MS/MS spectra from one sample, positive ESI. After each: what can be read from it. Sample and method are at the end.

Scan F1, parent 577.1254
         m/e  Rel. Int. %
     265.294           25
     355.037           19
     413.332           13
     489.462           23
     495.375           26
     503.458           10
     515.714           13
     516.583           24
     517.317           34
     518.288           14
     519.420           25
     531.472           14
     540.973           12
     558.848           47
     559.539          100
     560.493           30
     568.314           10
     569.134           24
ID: Unknown. RT 88.5 min.

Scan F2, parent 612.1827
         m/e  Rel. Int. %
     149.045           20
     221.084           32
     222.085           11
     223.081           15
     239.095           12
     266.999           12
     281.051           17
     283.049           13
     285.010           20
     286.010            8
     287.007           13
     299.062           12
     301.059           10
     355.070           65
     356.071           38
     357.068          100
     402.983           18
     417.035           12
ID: Unknown. RT 84.8 min.

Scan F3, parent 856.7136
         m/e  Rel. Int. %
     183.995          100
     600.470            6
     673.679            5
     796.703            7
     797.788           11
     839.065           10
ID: No annotation. RT 77.4 min.

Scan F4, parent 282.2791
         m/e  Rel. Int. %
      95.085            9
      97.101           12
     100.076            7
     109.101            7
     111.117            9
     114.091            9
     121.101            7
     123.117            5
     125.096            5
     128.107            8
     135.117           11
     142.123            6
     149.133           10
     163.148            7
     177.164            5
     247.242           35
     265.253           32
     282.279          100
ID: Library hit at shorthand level: FA 18:1 amide | C18H35NO | [M+H]+. The chain is known only by its carbons and double bonds. (fatty acid amide). RT 84.3 min.
Assigned peaks: m/z 282.279 precursor; m/z 265.253 C18H33O+ (loss of NH3); m/z 247.242 C18H31+ (loss of H2O + NH3); m/z 149.133 C11H17+ (loss of C7H19NO); m/z 142.123 C8H16NO+ (loss of C10H20); m/z 135.117 C10H15+ (loss of C8H21NO); m/z 128.107 C7H14NO+ (loss of C11H22); m/z 125.096 C8H13O+ (loss of C10H23N); m/z 123.117 C9H15+ (loss of C9H21NO); m/z 121.101 C9H13+ (loss of C9H23NO); m/z 114.091 C6H12NO+ (loss of C12H24); m/z 111.117 C8H15+ (loss of C10H21NO); m/z 109.101 C8H13+ (loss of C10H23NO); m/z 100.076 C5H10NO+ (loss of C13H26); m/z 97.101 C7H13+ (loss of C11H23NO); m/z 95.085 C7H11+ (loss of C11H25NO)

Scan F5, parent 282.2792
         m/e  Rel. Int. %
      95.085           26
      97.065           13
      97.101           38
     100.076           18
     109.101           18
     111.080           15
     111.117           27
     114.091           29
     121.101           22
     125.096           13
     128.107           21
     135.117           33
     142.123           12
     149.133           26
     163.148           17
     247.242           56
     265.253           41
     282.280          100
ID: FA 18:1 amide, C18H35NO, [M+H]+ (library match). Double-bond position and branching are not determined. Compound class: fatty acid amide. RT 80.8 min.
Assigned peaks: m/z 282.280 precursor; m/z 265.253 C18H33O+ (loss of NH3); m/z 247.242 C18H31+ (loss of H2O + NH3); m/z 149.133 C11H17+ (loss of C7H19NO); m/z 142.123 C8H16NO+ (loss of C10H20); m/z 135.117 C10H15+ (loss of C8H21NO); m/z 128.107 C7H14NO+ (loss of C11H22); m/z 125.096 C8H13O+ (loss of C10H23N); m/z 121.101 C9H13+ (loss of C9H23NO); m/z 114.091 C6H12NO+ (loss of C12H24); m/z 111.117 C8H15+ (loss of C10H21NO); m/z 111.080 C7H11O+ (loss of C11H25N); m/z 109.101 C8H13+ (loss of C10H23NO); m/z 100.076 C5H10NO+ (loss of C13H26); m/z 97.101 C7H13+ (loss of C11H23NO); m/z 97.065 C6H9O+ (loss of C12H27N); m/z 95.085 C7H11+ (loss of C11H25NO)

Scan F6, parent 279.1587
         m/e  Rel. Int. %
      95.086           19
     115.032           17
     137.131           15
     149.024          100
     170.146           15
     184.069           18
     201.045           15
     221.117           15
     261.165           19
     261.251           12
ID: Likely formula C16H22O4 ([M+H]+, ion C16H23O4+). Class: Benzene and substituted derivatives. RT 83.4 min.
Ranked candidates for C16H22O4 [M+H]+: 30% Dibutyl phthalate, CCCCOC(=O)c1ccccc1C(=O)OCCCC; 4% Octyl hydrogen phthalate, CCCCCCCCOC(=O)c1ccccc1C(=O)O; 3% Diisobutyl phthalate, CC(C)COC(=O)c1ccccc1C(=O)OCC(C)C; 63% none of these
Assigned peaks: m/z 221.117 C13H17O3+ (loss of C3H6O); m/z 149.024 C8H5O3+ (loss of C8H18O); m/z 95.086 C7H11+ (loss of C9H12O4)

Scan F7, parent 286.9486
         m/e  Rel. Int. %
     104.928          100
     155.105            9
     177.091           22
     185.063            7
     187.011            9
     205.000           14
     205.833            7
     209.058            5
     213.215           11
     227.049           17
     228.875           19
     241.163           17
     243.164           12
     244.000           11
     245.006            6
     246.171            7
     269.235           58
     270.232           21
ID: Not annotated. RT 86.1 min.

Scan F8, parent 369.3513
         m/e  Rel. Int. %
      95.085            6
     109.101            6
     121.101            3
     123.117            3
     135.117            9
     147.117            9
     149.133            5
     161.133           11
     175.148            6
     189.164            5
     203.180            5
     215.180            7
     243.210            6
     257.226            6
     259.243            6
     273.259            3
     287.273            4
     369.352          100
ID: Ion formula C27H45+; adduct and structure open. Class: Steroids and steroid derivatives. RT 76.6 min.
Assigned peaks: m/z 369.352 precursor; m/z 287.273 C21H35+ (loss of C6H10); m/z 259.243 C19H31+ (loss of C8H14); m/z 257.226 C19H29+ (loss of C8H16); m/z 243.210 C18H27+ (loss of C9H18); m/z 215.180 C16H23+ (loss of C11H22); m/z 203.180 C15H23+ (loss of C12H22); m/z 189.164 C14H21+ (loss of C13H24); m/z 175.148 C13H19+ (loss of C14H26); m/z 161.133 C12H17+; m/z 149.133 C11H17+; m/z 147.117 C11H15+; m/z 135.117 C10H15+; m/z 123.117 C9H15+; m/z 121.101 C9H13+; m/z 109.101 C8H13+; m/z 95.085 C7H11+

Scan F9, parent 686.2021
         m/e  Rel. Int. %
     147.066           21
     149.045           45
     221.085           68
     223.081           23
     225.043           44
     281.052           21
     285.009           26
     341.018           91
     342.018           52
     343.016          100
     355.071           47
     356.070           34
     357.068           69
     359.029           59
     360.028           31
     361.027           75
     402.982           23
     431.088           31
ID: Unassigned. RT 79.8 min.

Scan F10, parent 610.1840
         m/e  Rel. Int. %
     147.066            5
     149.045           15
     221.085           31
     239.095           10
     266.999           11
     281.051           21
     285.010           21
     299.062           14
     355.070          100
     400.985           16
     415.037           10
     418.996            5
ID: Not annotated. RT 85.3 min.

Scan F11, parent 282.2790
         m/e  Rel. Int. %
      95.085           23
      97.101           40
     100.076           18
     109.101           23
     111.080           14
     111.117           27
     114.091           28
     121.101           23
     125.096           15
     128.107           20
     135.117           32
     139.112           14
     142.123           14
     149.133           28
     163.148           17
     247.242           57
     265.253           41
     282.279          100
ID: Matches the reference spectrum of FA 18:1 amide: C18H35NO, ion [M+H]+. Double-bond position and branching are not determined. Compound class: fatty acid amide. RT 79.7 min.
Assigned peaks: m/z 282.279 precursor; m/z 265.253 C18H33O+ (loss of NH3); m/z 247.242 C18H31+ (loss of H2O + NH3); m/z 149.133 C11H17+ (loss of C7H19NO); m/z 142.123 C8H16NO+ (loss of C10H20); m/z 139.112 C9H15O+ (loss of C9H21N); m/z 135.117 C10H15+ (loss of C8H21NO); m/z 128.107 C7H14NO+ (loss of C11H22); m/z 125.096 C8H13O+ (loss of C10H23N); m/z 121.101 C9H13+ (loss of C9H23NO); m/z 114.091 C6H12NO+ (loss of C12H24); m/z 111.117 C8H15+ (loss of C10H21NO); m/z 111.080 C7H11O+ (loss of C11H25N); m/z 109.101 C8H13+ (loss of C10H23NO); m/z 100.076 C5H10NO+ (loss of C13H26); m/z 97.101 C7H13+ (loss of C11H23NO); m/z 95.085 C7H11+ (loss of C11H25NO)

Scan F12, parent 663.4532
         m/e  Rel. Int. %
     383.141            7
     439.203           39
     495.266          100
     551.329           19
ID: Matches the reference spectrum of Tris(2,4-di-tert-butylphenyl)phosphate. Formula C42H63O4P, ion [M+H]+, structure CC(C)(C)c1ccc(OP(=O)(Oc2ccc(C(C)(C)C)cc2C(C)(C)C)Oc2ccc(C(C)(C)C)cc2C(C)(C)C)c(C(C)(C)C)c1. Stereochemistry is not determined. Belongs to Organic phosphoric acids and derivatives. RT 77.5 min.
Assigned peaks: m/z 551.329 C34H48O4P+ (loss of C8H16); m/z 495.266 C30H40O4P+ (loss of C12H24); m/z 439.203 C26H32O4P+; m/z 383.141 C22H24O4P+

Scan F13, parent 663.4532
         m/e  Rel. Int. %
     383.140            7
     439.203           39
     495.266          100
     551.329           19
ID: [M+H]+, C42H63O4P, CC(C)(C)c1ccc(OP(=O)(Oc2ccc(C(C)(C)C)cc2C(C)(C)C)Oc2ccc(C(C)(C)C)cc2C(C)(C)C)c(C(C)(C)C)c1, Tris(2,4-di-tert-butylphenyl)phosphate [level 2] Stereochemistry is not determined. Compound class: Organic acids and derivatives > Organic phosphoric acids and derivatives. RT 78.5 min.
Assigned peaks: m/z 551.329 C34H48O4P+ (loss of C8H16); m/z 495.266 C30H40O4P+ (loss of C12H24); m/z 439.203 C26H32O4P+; m/z 383.140 C22H24O4P+

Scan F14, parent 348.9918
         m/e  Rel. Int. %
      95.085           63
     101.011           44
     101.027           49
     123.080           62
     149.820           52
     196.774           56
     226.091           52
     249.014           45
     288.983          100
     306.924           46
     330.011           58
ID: No annotation. RT 84.5 min.

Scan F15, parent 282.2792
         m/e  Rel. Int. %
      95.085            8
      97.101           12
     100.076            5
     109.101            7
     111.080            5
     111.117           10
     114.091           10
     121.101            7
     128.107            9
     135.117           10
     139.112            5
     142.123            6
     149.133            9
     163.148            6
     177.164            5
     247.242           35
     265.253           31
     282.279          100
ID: Lipid FA 18:1 amide (C18H35NO, [M+H]+), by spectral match. Belongs to fatty acid amide. RT 88.1 min.
Assigned peaks: m/z 282.279 precursor; m/z 265.253 C18H33O+ (loss of NH3); m/z 247.242 C18H31+ (loss of H2O + NH3); m/z 149.133 C11H17+ (loss of C7H19NO); m/z 142.123 C8H16NO+ (loss of C10H20); m/z 139.112 C9H15O+ (loss of C9H21N); m/z 135.117 C10H15+ (loss of C8H21NO); m/z 128.107 C7H14NO+ (loss of C11H22); m/z 121.101 C9H13+ (loss of C9H23NO); m/z 114.091 C6H12NO+ (loss of C12H24); m/z 111.117 C8H15+ (loss of C10H21NO); m/z 111.080 C7H11O+ (loss of C11H25N); m/z 109.101 C8H13+ (loss of C10H23NO); m/z 100.076 C5H10NO+ (loss of C13H26); m/z 97.101 C7H13+ (loss of C11H23NO); m/z 95.085 C7H11+ (loss of C11H25NO)

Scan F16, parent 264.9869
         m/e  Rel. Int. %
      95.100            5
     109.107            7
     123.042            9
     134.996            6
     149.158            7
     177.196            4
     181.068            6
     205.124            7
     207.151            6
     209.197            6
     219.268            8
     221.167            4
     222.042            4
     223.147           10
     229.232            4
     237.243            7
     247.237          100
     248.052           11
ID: No annotation. RT 81.0 min.

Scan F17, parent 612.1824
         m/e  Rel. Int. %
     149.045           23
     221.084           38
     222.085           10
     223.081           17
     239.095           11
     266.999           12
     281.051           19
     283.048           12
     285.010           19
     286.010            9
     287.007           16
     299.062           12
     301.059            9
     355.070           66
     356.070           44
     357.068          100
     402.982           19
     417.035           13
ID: Unknown. RT 80.2 min.

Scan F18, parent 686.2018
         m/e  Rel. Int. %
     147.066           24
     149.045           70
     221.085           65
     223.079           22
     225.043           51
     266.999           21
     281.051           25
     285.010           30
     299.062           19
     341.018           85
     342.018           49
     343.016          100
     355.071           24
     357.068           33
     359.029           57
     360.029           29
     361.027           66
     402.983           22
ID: Unknown. RT 83.3 min.

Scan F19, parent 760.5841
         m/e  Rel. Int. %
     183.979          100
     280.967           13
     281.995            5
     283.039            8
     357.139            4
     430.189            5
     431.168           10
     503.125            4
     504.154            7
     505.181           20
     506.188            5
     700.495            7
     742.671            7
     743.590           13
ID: Ion formula C42H83NO8P+; adduct and structure open. Class: Glycerophospholipids. RT 89.1 min.

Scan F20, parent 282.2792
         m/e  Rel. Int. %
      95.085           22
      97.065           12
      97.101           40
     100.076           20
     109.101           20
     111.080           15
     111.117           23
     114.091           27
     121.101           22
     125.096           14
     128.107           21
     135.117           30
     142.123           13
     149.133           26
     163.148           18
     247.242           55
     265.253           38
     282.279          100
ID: FA 18:1 amide, C18H35NO, [M+H]+ (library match). The chain is known only by its carbons and double bonds. (fatty acid amide). RT 83.1 min.
Assigned peaks: m/z 282.279 precursor; m/z 265.253 C18H33O+ (loss of NH3); m/z 247.242 C18H31+ (loss of H2O + NH3); m/z 149.133 C11H17+ (loss of C7H19NO); m/z 142.123 C8H16NO+ (loss of C10H20); m/z 135.117 C10H15+ (loss of C8H21NO); m/z 128.107 C7H14NO+ (loss of C11H22); m/z 125.096 C8H13O+ (loss of C10H23N); m/z 121.101 C9H13+ (loss of C9H23NO); m/z 114.091 C6H12NO+ (loss of C12H24); m/z 111.117 C8H15+ (loss of C10H21NO); m/z 111.080 C7H11O+ (loss of C11H25N); m/z 109.101 C8H13+ (loss of C10H23NO); m/z 100.076 C5H10NO+ (loss of C13H26); m/z 97.101 C7H13+ (loss of C11H23NO); m/z 97.065 C6H9O+ (loss of C12H27N); m/z 95.085 C7H11+ (loss of C11H25NO)

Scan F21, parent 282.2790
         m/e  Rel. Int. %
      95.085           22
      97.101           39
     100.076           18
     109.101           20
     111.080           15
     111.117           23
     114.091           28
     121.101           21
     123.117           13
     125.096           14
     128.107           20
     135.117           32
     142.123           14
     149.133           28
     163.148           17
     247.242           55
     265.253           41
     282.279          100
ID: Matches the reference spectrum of FA 18:1 amide: C18H35NO, ion [M+H]+. The chain is known only by its carbons and double bonds. Class: fatty acid amide. RT 82.0 min.
Assigned peaks: m/z 282.279 precursor; m/z 265.253 C18H33O+ (loss of NH3); m/z 247.242 C18H31+ (loss of H2O + NH3); m/z 149.133 C11H17+ (loss of C7H19NO); m/z 142.123 C8H16NO+ (loss of C10H20); m/z 135.117 C10H15+ (loss of C8H21NO); m/z 128.107 C7H14NO+ (loss of C11H22); m/z 125.096 C8H13O+ (loss of C10H23N); m/z 123.117 C9H15+ (loss of C9H21NO); m/z 121.101 C9H13+ (loss of C9H23NO); m/z 114.091 C6H12NO+ (loss of C12H24); m/z 111.117 C8H15+ (loss of C10H21NO); m/z 111.080 C7H11O+ (loss of C11H25N); m/z 109.101 C8H13+ (loss of C10H23NO); m/z 100.076 C5H10NO+ (loss of C13H26); m/z 97.101 C7H13+ (loss of C11H23NO); m/z 95.085 C7H11+ (loss of C11H25NO)

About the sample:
Sample origin: Homo sapiens
MS platform: LTQ Orbitrap Velos
Study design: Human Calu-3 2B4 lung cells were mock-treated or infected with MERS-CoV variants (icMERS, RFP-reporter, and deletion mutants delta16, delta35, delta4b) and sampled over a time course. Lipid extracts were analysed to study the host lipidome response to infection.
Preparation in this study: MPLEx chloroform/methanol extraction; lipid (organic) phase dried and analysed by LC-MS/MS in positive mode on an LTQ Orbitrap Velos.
Method: lipidomics, positive mode
Material: Calu-3 2B4 cells
Treatment: MERS-CoV delta4b mutant infection
Time: 12 hours
Data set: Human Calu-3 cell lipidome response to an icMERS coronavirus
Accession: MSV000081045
